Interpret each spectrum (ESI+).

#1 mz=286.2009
60.0812 9 C3H10N+
69.0702 4
70.0654 8 C4H8N+
72.0812 3
79.0543 3
81.0700 5 C6H9+
84.0808 7 C5H10N+
85.0285 100 C4H5O2+
86.0965 19 C5H12N+
95.0491 7 C6H7O+
95.0855 3
109.1012 5 C8H13+
110.0711 4
116.0707 4
123.1166 4
125.0961 10 C8H13O+
128.1070 4 C7H14NO+
130.0652 3
130.0864 9 C6H12NO2+
132.1020 4
227.1273 11 C12H19O4+
286.2009 39 C15H28NO4+ (precursor)
Result: Lipid: CAR 8:1 (C15H27NO4, [M+H]+). Double-bond position and branching are not determined. It comes off at 2.5 min.

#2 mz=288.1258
67.0545 6 C5H7+
69.0702 8 C5H9+
84.0808 9 C5H10N+
86.0061 7 C3H4NS+
86.0965 12 C5H12N+
95.0604 9
109.1012 50 C8H13+
111.0804 6 C7H11O+
111.1168 9 C8H15+
121.1010 7 C9H13+
132.0115 18 C4H6NO2S+
139.1119 6 C9H15O+
162.0219 16 C5H8NO3S+
170.0600 11 C11H8NO+
174.1027 17
198.0948 7 C10H16NOS+
202.0861 7 C12H12NO2+
224.1104 13 C12H18NOS+
244.1806 13
252.1049 18 C13H18NO2S+
270.1156 100 C13H20NO3S+
288.1260 80 C13H22NO4S+ (precursor)
Result: Ion formula C13H22NO4S+; adduct and structure open. (p = 0.99). It comes off at 2.5 min.

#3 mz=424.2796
69.0702 3 C5H9+
70.0654 9 C4H8N+
79.0544 3 C6H7+
81.0700 5 C6H9+
84.0808 4 C5H10N+
85.1013 4 C6H13+
86.0965 11 C5H12N+
93.0699 3 C7H9+
95.0603 5 C5H7N2+
109.0647 5 C7H9O+
109.1013 3 C8H13+
110.0713 44 C5H8N3+
112.0871 6 C5H10N3+
113.0962 5 C7H13O+
116.0706 8 C5H10NO2+
118.0863 7 C5H12NO2+
120.0808 12 C8H10N+
121.1011 3 C9H13+
131.0853 3 C10H11+
156.0769 28 C6H10N3O2+
378.2756 23 C21H36N3O3+
424.2817 100 C22H38N3O5+ (precursor)
Result: Formula C22H37N3O5 ([M+H]+), rings plus double bonds: 6. No structure assigned. It comes off at 2.6 min.

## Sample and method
Source given for the study: environmental samples
MS platform: Q Exactive
Preparation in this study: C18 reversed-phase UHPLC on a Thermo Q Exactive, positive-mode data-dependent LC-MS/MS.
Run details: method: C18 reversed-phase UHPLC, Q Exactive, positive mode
Data set: EMP 500 Metabolomics
